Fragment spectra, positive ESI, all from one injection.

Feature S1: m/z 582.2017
ion 105.0341: 22
ion 116.0148: 24
ion 119.0496: 234 <C8H7O+>
ion 141.0696: 22
ion 145.0284: 33
ion 145.0473: 21
ion 147.0441: 999 <C9H7O2+>
ion 163.0387: 38
ion 168.0616: 21
ion 175.0390: 736 <C10H7O3+>
ion 193.0493: 82 <C10H9O4+>
ion 194.0822: 23
ion 229.0484: 56 <C13H9O4+>
ion 231.0643: 29
ion 235.0586: 112 <C12H11O5+>
ion 307.0784: 30
Call: C23H36NO16+; most likely C23H32O16 as [M+NH4]+. No structure assigned. Likely class: Prenol lipids. Eluted at 155 s.

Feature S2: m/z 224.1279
ion 103.0534: 999 <C8H7+ (C4H11NO3 lost)>
ion 105.0724: 90
ion 106.0640: 39
ion 108.0427: 28
ion 119.0482: 315 <C8H7O+ (C4H11NO2 lost)>
ion 119.0839: 79 <C9H11+ (C3H7NO3 lost)>
ion 120.0570: 98
ion 120.0804: 32
ion 127.0563: 30
ion 129.0775: 31
ion 132.0807: 86 <C9H10N+ (C3H8O3 lost)>
ion 134.0609: 147 <C8H8NO+ (C4H10O2 lost)>
ion 135.1042: 36
ion 146.0589: 66 <C9H8NO+ (C3H10O2 lost)>
ion 151.0376: 50 <C8H7O3+ (C4H11N lost)>
ion 165.0772: 104
ion 196.0969: 27
Call: The ion is C12H18NO3+. Eluted at 115 s.

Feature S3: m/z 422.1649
ion 115.0531: 25
ion 117.0323: 56 <C8H5O+>
ion 119.0487: 557 <C8H7O+>
ion 120.0803: 26
ion 123.0430: 57 <C7H7O2+>
ion 127.0375: 27
ion 135.0427: 31
ion 137.0584: 82 <C8H9O2+>
ion 147.0437: 999 <C9H7O2+>
ion 160.0080: 23
ion 161.0595: 64 <C10H9O2+>
ion 165.0535: 35
ion 175.0385: 304 <C10H7O3+>
ion 176.0398: 25
ion 177.0529: 35
ion 182.0237: 23
ion 189.0539: 268 <C11H9O3+>
ion 207.0628: 65 <C11H11O4+>
Call: C17H28NO11+; most likely C17H24O11 as [M+NH4]+. No structure assigned. Likely class: Prenol lipids. Eluted at 107 s.
Chance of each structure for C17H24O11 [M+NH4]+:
- Theviridoside, COC(=O)C1=COC(OC2OC(CO)C(O)C(O)C2O)C2C(CO)=CCC12O, p=0.07
- gardenoside, COC(=O)C1=COC(OC2OC(CO)C(O)C(O)C2O)C2C1C=CC2(O)CO, p=0.07
- Feretoside, COC(=O)C1=COC(OC2OC(CO)C(O)C(O)C2O)C2C(CO)=CC(O)C12, p=0.03
- none of these, p=0.83

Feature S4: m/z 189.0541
ion 101.0376: 999 <C8H5+ (C3H4O3 lost)>
ion 102.0457: 319
ion 115.0537: 205 <C9H7+ (C2H2O3 lost)>
ion 116.0480: 116
ion 117.0315: 123
ion 117.0636: 106
ion 118.0411: 362
ion 118.0637: 25
ion 119.0650: 121
ion 129.0323: 849 <C9H5O+ (C2H4O2 lost)>
ion 131.0498: 77 <C9H7O+ (C2H2O2 lost)>
ion 132.0416: 75
ion 133.0506: 145
ion 133.0808: 27
ion 144.0797: 68
ion 145.0270: 180 <C9H5O2+ (C2H4O lost)>
ion 145.0849: 30
ion 146.0359: 188
Call: The ion is C11H9O3+. Eluted at 121 s.

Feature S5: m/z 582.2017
ion 119.0481: 166 <C8H7O+>
ion 123.0438: 75 <C7H7O2+>
ion 147.0437: 999 <C9H7O2+>
ion 163.0388: 80 <C9H7O3+>
ion 165.0543: 47 <C9H9O3+>
ion 175.0389: 626 <C10H7O3+>
ion 193.0486: 154 <C10H9O4+>
ion 215.0684: 21
ion 235.0601: 96 <C12H11O5+>
Call: C23H36NO16+; most likely C23H32O16 as [M+NH4]+. No structure assigned. Likely class: Prenol lipids. Eluted at 160 s.

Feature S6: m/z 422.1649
ion 102.0444: 55
ion 103.0385: 38
ion 103.0530: 42 <C8H7+>
ion 119.0485: 820 <C8H7O+>
ion 121.0271: 42 <C7H5O2+>
ion 123.0436: 68 <C7H7O2+>
ion 127.0372: 141 <C6H7O3+>
ion 128.0413: 75
ion 133.0645: 103 <C9H9O+>
ion 147.0430: 999 <C9H7O2+>
ion 149.0583: 60 <C9H9O2+>
ion 161.0589: 80 <C10H9O2+>
ion 163.0380: 59 <C9H7O3+>
ion 165.0511: 85
ion 175.0383: 417 <C10H7O3+>
ion 189.0546: 416 <C11H9O3+>
ion 192.0636: 41 <C10H10NO3+>
ion 207.0632: 52 <C11H11O4+>
Call: C17H28NO11+; most likely C17H24O11 as [M+NH4]+. No structure assigned. Likely class: Prenol lipids. Eluted at 103 s.
Chance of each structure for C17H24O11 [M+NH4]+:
- Theviridoside, COC(=O)C1=COC(OC2OC(CO)C(O)C(O)C2O)C2C(CO)=CCC12O, p=0.08
- gardenoside, COC(=O)C1=COC(OC2OC(CO)C(O)C(O)C2O)C2C1C=CC2(O)CO, p=0.07
- Feretoside, COC(=O)C1=COC(OC2OC(CO)C(O)C(O)C2O)C2C(CO)=CC(O)C12, p=0.03
- none of these, p=0.82

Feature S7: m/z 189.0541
ion 101.0381: 999 <C8H5+ (C3H4O3 lost)>
ion 102.0461: 283
ion 103.0524: 225
ion 105.0330: 101 <C7H5O+ (C4H4O2 lost)>
ion 115.0531: 220 <C9H7+ (C2H2O3 lost)>
ion 116.0570: 853
ion 117.0329: 72 <C8H5O+ (C3H4O2 lost)>
ion 118.0409: 513
ion 118.0619: 508
ion 119.0681: 260
ion 129.0322: 599 <C9H5O+ (C2H4O2 lost)>
ion 130.0402: 77
ion 131.0464: 76
ion 141.0532: 65
ion 143.0685: 269
ion 144.0754: 351
ion 145.0272: 137 <C9H5O2+ (C2H4O lost)>
ion 146.0354: 90
Call: The ion is C11H9O3+. Eluted at 128 s.

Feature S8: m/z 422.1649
ion 109.0638: 45 <C7H9O+>
ion 115.0553: 43
ion 119.0481: 907 <C8H7O+>
ion 123.0436: 61 <C7H7O2+>
ion 127.0377: 182 <C6H7O3+>
ion 128.0422: 37
ion 129.0317: 34
ion 131.0498: 28
ion 135.0425: 36
ion 137.0583: 75 <C8H9O2+>
ion 147.0439: 999 <C9H7O2+>
ion 162.0527: 29
ion 175.0389: 268 <C10H7O3+>
ion 177.0530: 70 <C10H9O3+>
ion 189.0543: 316 <C11H9O3+>
ion 193.0485: 47 <C10H9O4+>
ion 207.0646: 44 <C11H11O4+>
ion 271.9469: 31
Call: C17H28NO11+; most likely C17H24O11 as [M+NH4]+. No structure assigned. Likely class: Prenol lipids. Eluted at 105 s.
Chance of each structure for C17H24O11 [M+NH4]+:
- Theviridoside, COC(=O)C1=COC(OC2OC(CO)C(O)C(O)C2O)C2C(CO)=CCC12O, p=0.08
- gardenoside, COC(=O)C1=COC(OC2OC(CO)C(O)C(O)C2O)C2C1C=CC2(O)CO, p=0.07
- Feretoside, COC(=O)C1=COC(OC2OC(CO)C(O)C(O)C2O)C2C(CO)=CC(O)C12, p=0.03
- none of these, p=0.82

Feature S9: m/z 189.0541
ion 101.0379: 999 <C8H5+ (C3H4O3 lost)>
ion 102.0466: 312
ion 104.0266: 84
ion 105.0696: 90 <C8H9+ (C3O3 lost)>
ion 115.0539: 465 <C9H7+ (C2H2O3 lost)>
ion 116.0584: 374
ion 117.0628: 153
ion 118.0409: 569
ion 118.0638: 93
ion 119.0660: 113
ion 128.0580: 158
ion 129.0327: 439 <C9H5O+ (C2H4O2 lost)>
ion 131.0490: 94 <C9H7O+ (C2H2O2 lost)>
ion 132.0456: 86
ion 133.0825: 65
ion 143.0677: 225
ion 144.0758: 451
ion 145.0268: 412 <C9H5O2+ (C2H4O lost)>
Call: The ion is C11H9O3+. Eluted at 122 s.

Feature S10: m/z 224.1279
ion 102.0475: 70
ion 103.0535: 999 <C8H7+ (C4H11NO3 lost)>
ion 105.0697: 615 <C8H9+ (C4H9NO3 lost)>
ion 106.0258: 156
ion 107.0489: 106 <C7H7O+ (C5H11NO2 lost)>
ion 115.0406: 121
ion 119.0467: 209
ion 120.0554: 291
ion 121.0613: 114
ion 123.0436: 125 <C7H7O2+ (C5H11NO lost)>
ion 128.0613: 267
ion 130.0628: 70
ion 134.0955: 29
ion 135.0277: 78
ion 145.0307: 55
ion 150.0918: 70 <C9H12NO+ (C3H6O2 lost)>
ion 176.1059: 65 <C11H14NO+ (CH4O2 lost)>
Call: The ion is C12H18NO3+. Eluted at 123 s.

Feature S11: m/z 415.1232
ion 103.0536: 21
ion 119.0487: 999 <C8H7O+>
ion 147.0433: 581 <C9H7O2+>
ion 175.0388: 340 <C10H7O3+>
ion 193.0481: 32
Call: Ion formula probably C18H23O11+. Another ion of the same compound would help confirm this. Eluted at 146 s.

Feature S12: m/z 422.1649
ion 103.0384: 48 <C4H7O3+>
ion 103.0547: 39
ion 109.1006: 42 <C8H13+>
ion 119.0483: 811 <C8H7O+>
ion 119.0841: 41 <C9H11+>
ion 123.0432: 149 <C7H7O2+>
ion 127.0373: 69 <C6H7O3+>
ion 131.0479: 60 <C9H7O+>
ion 133.0648: 52 <C9H9O+>
ion 137.0581: 63 <C8H9O2+>
ion 147.0432: 999 <C9H7O2+>
ion 161.0596: 59 <C10H9O2+>
ion 163.0381: 64 <C9H7O3+>
ion 165.0537: 68 <C9H9O3+>
ion 175.0387: 278 <C10H7O3+>
ion 179.0692: 61 <C10H11O3+>
ion 189.0537: 174 <C11H9O3+>
ion 193.0483: 87 <C10H9O4+>
Call: C17H28NO11+; most likely C17H24O11 as [M+NH4]+. No structure assigned. Likely class: Prenol lipids. Eluted at 109 s.
Chance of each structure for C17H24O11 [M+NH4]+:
- Theviridoside, COC(=O)C1=COC(OC2OC(CO)C(O)C(O)C2O)C2C(CO)=CCC12O, p=0.07
- gardenoside, COC(=O)C1=COC(OC2OC(CO)C(O)C(O)C2O)C2C1C=CC2(O)CO, p=0.07
- Feretoside, COC(=O)C1=COC(OC2OC(CO)C(O)C(O)C2O)C2C(CO)=CC(O)C12, p=0.03
- none of these, p=0.83

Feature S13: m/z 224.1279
ion 102.0440: 55
ion 103.0526: 999 <C8H7+ (C4H11NO3 lost)>
ion 105.0694: 241 <C8H9+ (C4H9NO3 lost)>
ion 107.0349: 93
ion 107.0724: 105
ion 119.0499: 107 <C8H7O+ (C4H11NO2 lost)>
ion 119.0874: 116
ion 120.0799: 397 <C8H10N+ (C4H8O3 lost)>
ion 133.0488: 59
ion 134.0955: 104 <C9H12N+ (C3H6O3 lost)>
ion 146.0591: 337 <C9H8NO+ (C3H10O2 lost)>
ion 172.0781: 55
ion 178.0753: 40
Call: The ion is C12H18NO3+. Eluted at 127 s.

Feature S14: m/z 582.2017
ion 115.0373: 130 <C5H7O3+>
ion 119.0487: 172 <C8H7O+>
ion 123.0435: 59 <C7H7O2+>
ion 137.0592: 37
ion 147.0430: 999 <C9H7O2+>
ion 165.0540: 120 <C9H9O3+>
ion 175.0386: 814 <C10H7O3+>
ion 193.0487: 357 <C10H9O4+>
ion 210.0761: 43 <C10H12NO4+>
ion 215.0708: 54 <C13H11O3+>
ion 235.0571: 107
ion 253.0480: 54 <C15H9O4+>
Call: C23H36NO16+; most likely C23H32O16 as [M+NH4]+. No structure assigned. Likely class: Prenol lipids. Eluted at 152 s.

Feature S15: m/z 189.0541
ion 101.0379: 999 <C8H5+ (C3H4O3 lost)>
ion 102.0451: 444
ion 103.0523: 64
ion 104.0248: 151
ion 105.0321: 85 <C7H5O+ (C4H4O2 lost)>
ion 115.0555: 301
ion 118.0408: 395
ion 118.0637: 81
ion 127.0524: 49 <C10H7+ (CH2O3 lost)>
ion 128.0480: 65
ion 129.0322: 453 <C9H5O+ (C2H4O2 lost)>
ion 131.0504: 83
ion 131.0702: 35
ion 144.0790: 85
ion 145.0268: 180 <C9H5O2+ (C2H4O lost)>
Call: The ion is C11H9O3+. Eluted at 109 s.

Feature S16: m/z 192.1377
ion 104.0613: 37
ion 106.0646: 72 <C7H8N+ (C5H10O lost)>
ion 108.9579: 22
ion 121.0880: 47
ion 131.0736: 25
ion 132.0802: 999 <C9H10N+ (C3H8O lost)>
ion 133.0090: 25
ion 133.0888: 167
ion 134.0973: 32
ion 135.0419: 25
ion 146.0949: 87 <C10H12N+ (C2H6O lost)>
ion 148.1118: 351 <C10H14N+ (C2H4O lost)>
ion 176.0749: 22
ion 176.1063: 35
Call: The ion is C12H18NO+. Eluted at 141 s.

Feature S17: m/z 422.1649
ion 105.0695: 46 <C8H9+>
ion 113.0226: 58 <C5H5O3+>
ion 119.0483: 561 <C8H7O+>
ion 123.0429: 49 <C7H7O2+>
ion 127.0371: 31
ion 131.0471: 28
ion 133.0607: 26
ion 135.0808: 25
ion 137.0581: 35
ion 147.0439: 999 <C9H7O2+>
ion 161.0578: 56 <C10H9O2+>
ion 163.0397: 35
ion 175.0386: 211 <C10H7O3+>
ion 177.0527: 32
ion 179.0690: 59 <C10H11O3+>
ion 189.0542: 153 <C11H9O3+>
ion 207.0683: 42
ion 250.0802: 26
Call: C17H28NO11+; most likely C17H24O11 as [M+NH4]+. No structure assigned. Eluted at 112 s.
Chance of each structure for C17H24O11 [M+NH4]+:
- Theviridoside, COC(=O)C1=COC(OC2OC(CO)C(O)C(O)C2O)C2C(CO)=CCC12O, p=0.07
- gardenoside, COC(=O)C1=COC(OC2OC(CO)C(O)C(O)C2O)C2C1C=CC2(O)CO, p=0.07
- Feretoside, COC(=O)C1=COC(OC2OC(CO)C(O)C(O)C2O)C2C(CO)=CC(O)C12, p=0.03
- none of these, p=0.83

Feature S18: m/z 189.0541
ion 101.0379: 999 <C8H5+ (C3H4O3 lost)>
ion 102.0447: 696
ion 102.9511: 63
ion 103.0519: 120
ion 115.0552: 185 <C9H7+ (C2H2O3 lost)>
ion 117.0336: 112 <C8H5O+ (C3H4O2 lost)>
ion 118.0405: 300
ion 128.0648: 73
ion 129.0336: 576 <C9H5O+ (C2H4O2 lost)>
ion 130.0392: 50
ion 139.0387: 91 <C7H7O3+ (C4H2 lost)>
ion 145.0269: 152 <C9H5O2+ (C2H4O lost)>
Call: The ion is C11H9O3+. Eluted at 113 s.

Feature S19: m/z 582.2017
ion 104.0690: 23
ion 115.0370: 33
ion 119.0476: 185 <C8H7O+>
ion 123.0402: 22
ion 127.0368: 29
ion 136.0724: 47
ion 137.0581: 26
ion 147.0439: 999 <C9H7O2+>
ion 149.0598: 100 <C9H9O2+>
ion 165.0558: 80
ion 168.0662: 25
ion 175.0391: 997 <C10H7O3+>
ion 193.0507: 235
ion 219.0293: 36
ion 225.0533: 23
ion 235.0715: 54
ion 289.0670: 24
ion 538.2606: 22
Call: The ion is C23H36NO16+. Likely class: Prenol lipids. Eluted at 153 s.

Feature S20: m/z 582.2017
ion 109.0269: 28
ion 119.0483: 120 <C8H7O+>
ion 123.0437: 40 <C7H7O2+>
ion 147.0437: 999 <C9H7O2+>
ion 149.0593: 42 <C9H9O2+>
ion 150.0574: 25
ion 159.0444: 23
ion 163.0377: 58 <C9H7O3+>
ion 165.0538: 107 <C9H9O3+>
ion 175.0385: 587 <C10H7O3+>
ion 193.0489: 170 <C10H9O4+>
ion 235.0607: 99 <C12H11O5+>
ion 287.0519: 25
ion 288.0571: 24
Call: C23H36NO16+; most likely C23H32O16 as [M+NH4]+. No structure assigned. Likely class: Prenol lipids. Eluted at 158 s.

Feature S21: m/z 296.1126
ion 106.0650: 493 <C7H8N+ (C7H10O6 lost)>
ion 107.0490: 247 <C7H7O+ (C7H11NO5 lost)>
ion 109.0267: 262 <C6H5O2+ (C8H13NO4 lost)>
ion 117.0706: 424 <C9H9+ (C5H9NO6 lost)>
ion 118.0640: 930 <C8H8N+ (C6H10O6 lost)>
ion 119.0494: 618 <C8H7O+ (C6H11NO5 lost)>
ion 120.0819: 345
ion 121.0499: 251 <C4H9O4+ (C10H9NO2 lost)>
ion 124.0738: 343 <C7H10NO+ (C7H8O5 lost)>
ion 131.0491: 717 <C9H7O+ (C5H11NO5 lost)>
ion 134.0599: 589 <C8H8NO+ (C6H10O5 lost)>
ion 144.0374: 264
ion 147.0443: 999 <C9H7O2+ (C5H11NO4 lost)>
ion 162.0788: 308
ion 164.0699: 315 <C9H10NO2+ (C5H8O4 lost)>
ion 164.0911: 523 <C6H14NO4+ (C8H4O2 lost)>
ion 167.0518: 225
ion 173.0823: 239
Call: The ion is C14H18NO6+. Eluted at 127 s.

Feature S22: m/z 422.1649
ion 105.0344: 46 <C7H5O+>
ion 107.0491: 43 <C7H7O+>
ion 109.0646: 41 <C7H9O+>
ion 117.0329: 44 <C8H5O+>
ion 119.0482: 999 <C8H7O+>
ion 123.0436: 85 <C7H7O2+>
ion 127.0388: 147 <C6H7O3+>
ion 128.0408: 77
ion 131.0482: 48 <C9H7O+>
ion 133.0646: 84 <C9H9O+>
ion 137.0596: 31
ion 147.0432: 893 <C9H7O2+>
ion 149.0593: 40 <C9H9O2+>
ion 161.0594: 75 <C10H9O2+>
ion 165.0523: 31
ion 175.0388: 365 <C10H7O3+>
ion 189.0547: 382 <C11H9O3+>
ion 207.0617: 32
Call: C17H28NO11+; most likely C17H24O11 as [M+NH4]+. No structure assigned. Likely class: Prenol lipids. Eluted at 103 s.
Chance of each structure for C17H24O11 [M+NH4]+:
- Theviridoside, COC(=O)C1=COC(OC2OC(CO)C(O)C(O)C2O)C2C(CO)=CCC12O, p=0.07
- gardenoside, COC(=O)C1=COC(OC2OC(CO)C(O)C(O)C2O)C2C1C=CC2(O)CO, p=0.07
- Feretoside, COC(=O)C1=COC(OC2OC(CO)C(O)C(O)C2O)C2C(CO)=CC(O)C12, p=0.03
- none of these, p=0.83

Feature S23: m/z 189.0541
ion 101.0379: 999 <C8H5+ (C3H4O3 lost)>
ion 102.0461: 592
ion 103.0533: 209 <C8H7+ (C3H2O3 lost)>
ion 107.0597: 85
ion 113.0077: 111
ion 115.0554: 48
ion 118.0413: 843
ion 118.0619: 46
ion 129.0322: 969 <C9H5O+ (C2H4O2 lost)>
ion 132.0297: 52
ion 145.0268: 93 <C9H5O2+ (C2H4O lost)>
Call: The ion is C11H9O3+. Eluted at 108 s.

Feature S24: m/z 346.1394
ion 109.0758: 108 <C6H9N2+>
ion 110.0312: 34
ion 117.0330: 586 <C8H5O+>
ion 119.0462: 36
ion 120.0812: 61 <C8H10N+>
ion 124.0857: 811 <C6H10N3+>
ion 133.1006: 52
ion 134.0357: 45
ion 142.0492: 42 <C6H8NO3+>
ion 145.0274: 999 <C9H5O2+>
ion 149.0581: 358 <C9H9O2+ (C8H11N3O3 lost)>
ion 166.9838: 100
ion 170.0897: 56
ion 171.0868: 73
ion 177.0532: 350 <C10H9O3+ (C7H11N3O2 lost)>
ion 206.9918: 38
ion 216.0656: 38
ion 300.0152: 49
Call: C17H20N3O5+; most likely C17H19N3O5 as [M+H]+. No structure assigned. Likely class: Carboxylic acids and derivatives. Eluted at 146 s.
Chance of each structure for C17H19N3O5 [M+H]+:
- COc1cc(C=CC(=O)NC(Cc2cncn2C)C(=O)O)ccc1O (in silico), p=0.11
- none of these, p=0.89

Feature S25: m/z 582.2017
ion 115.0369: 23
ion 119.0473: 224 <C8H7O+>
ion 123.0430: 38
ion 131.0486: 34
ion 147.0430: 999 <C9H7O2+>
ion 147.0783: 25
ion 149.0586: 48 <C9H9O2+>
ion 163.0384: 74 <C9H7O3+>
ion 165.0544: 66 <C9H9O3+>
ion 168.0626: 45
ion 171.0417: 29
ion 175.0386: 669 <C10H7O3+>
ion 191.0684: 23
ion 193.0485: 268 <C10H9O4+>
ion 235.0595: 86 <C12H11O5+>
ion 245.0490: 33
ion 288.0569: 26
ion 395.0790: 23
Call: C23H36NO16+; most likely C23H32O16 as [M+NH4]+. No structure assigned. Likely class: Prenol lipids. Eluted at 157 s.

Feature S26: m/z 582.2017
ion 119.0485: 132 <C8H7O+>
ion 135.0782: 30
ion 138.0921: 28
ion 147.0436: 999 <C9H7O2+>
ion 149.0596: 43 <C9H9O2+>
ion 153.0537: 27
ion 158.9953: 44
ion 165.0541: 63 <C9H9O3+>
ion 175.0382: 627 <C10H7O3+>
ion 193.0484: 268 <C10H9O4+>
ion 235.0586: 69 <C12H11O5+>
ion 253.0509: 20
Call: C23H36NO16+; most likely C23H32O16 as [M+NH4]+. No structure assigned. Likely class: Prenol lipids. Eluted at 151 s.

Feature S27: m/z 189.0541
ion 101.0385: 770 <C8H5+ (C3H4O3 lost)>
ion 102.0461: 787
ion 103.0527: 129 <C8H7+ (C3H2O3 lost)>
ion 105.0340: 38
ion 115.0532: 50 <C9H7+ (C2H2O3 lost)>
ion 118.0413: 999
ion 118.0637: 79
ion 121.0271: 38
ion 129.0323: 518 <C9H5O+ (C2H4O2 lost)>
ion 130.0628: 31
ion 131.0472: 125
ion 133.0527: 62
ion 145.0268: 209 <C9H5O2+ (C2H4O lost)>
ion 145.0541: 44
ion 146.0320: 95
ion 157.0280: 176
ion 160.0637: 84
Call: The ion is C11H9O3+. Eluted at 111 s.

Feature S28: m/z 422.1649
ion 109.0283: 31
ion 119.0489: 656 <C8H7O+>
ion 121.0649: 73 <C8H9O+>
ion 123.0439: 106 <C7H7O2+>
ion 125.0598: 49 <C7H9O2+>
ion 128.0425: 49
ion 129.0323: 39
ion 133.0646: 47 <C9H9O+>
ion 137.0584: 78 <C8H9O2+>
ion 145.0266: 53 <C9H5O2+>
ion 147.0435: 999 <C9H7O2+>
ion 151.0368: 47
ion 152.9849: 32
ion 164.0700: 33
ion 175.0378: 269 <C10H7O3+>
ion 177.0546: 51 <C10H9O3+>
ion 189.0543: 420 <C11H9O3+>
ion 258.1370: 30
Call: C17H28NO11+; most likely C17H24O11 as [M+NH4]+. No structure assigned. Likely class: Prenol lipids. Eluted at 110 s.
Chance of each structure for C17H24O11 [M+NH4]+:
- Theviridoside, COC(=O)C1=COC(OC2OC(CO)C(O)C(O)C2O)C2C(CO)=CCC12O, p=0.07
- gardenoside, COC(=O)C1=COC(OC2OC(CO)C(O)C(O)C2O)C2C1C=CC2(O)CO, p=0.07
- Feretoside, COC(=O)C1=COC(OC2OC(CO)C(O)C(O)C2O)C2C(CO)=CC(O)C12, p=0.03
- none of these, p=0.83

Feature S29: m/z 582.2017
ion 109.0253: 20
ion 119.0481: 124 <C8H7O+>
ion 123.0435: 45 <C7H7O2+>
ion 147.0435: 999 <C9H7O2+>
ion 149.0591: 91 <C9H9O2+>
ion 163.0394: 53 <C9H7O3+>
ion 165.0544: 65 <C9H9O3+>
ion 175.0388: 597 <C10H7O3+>
ion 193.0493: 220 <C10H9O4+>
ion 199.0729: 22
ion 235.0600: 96 <C12H11O5+>
ion 288.0521: 21
ion 536.1452: 22
Call: C23H36NO16+; most likely C23H32O16 as [M+NH4]+. No structure assigned. Eluted at 160 s.

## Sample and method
Organism: Oldenlandia diffusa
Mass spectrometer: 6545 Q-TOF LC/MS
Preparation in this study: 50% ethanol extract; LC-Q-TOF (Agilent 6545), positive ion mode, data-dependent acquisition.
Material: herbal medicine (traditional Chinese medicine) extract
Extract: 50% ethanol
Data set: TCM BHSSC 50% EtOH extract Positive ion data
Keywords: TCM, 50% EtOH extract
Accession: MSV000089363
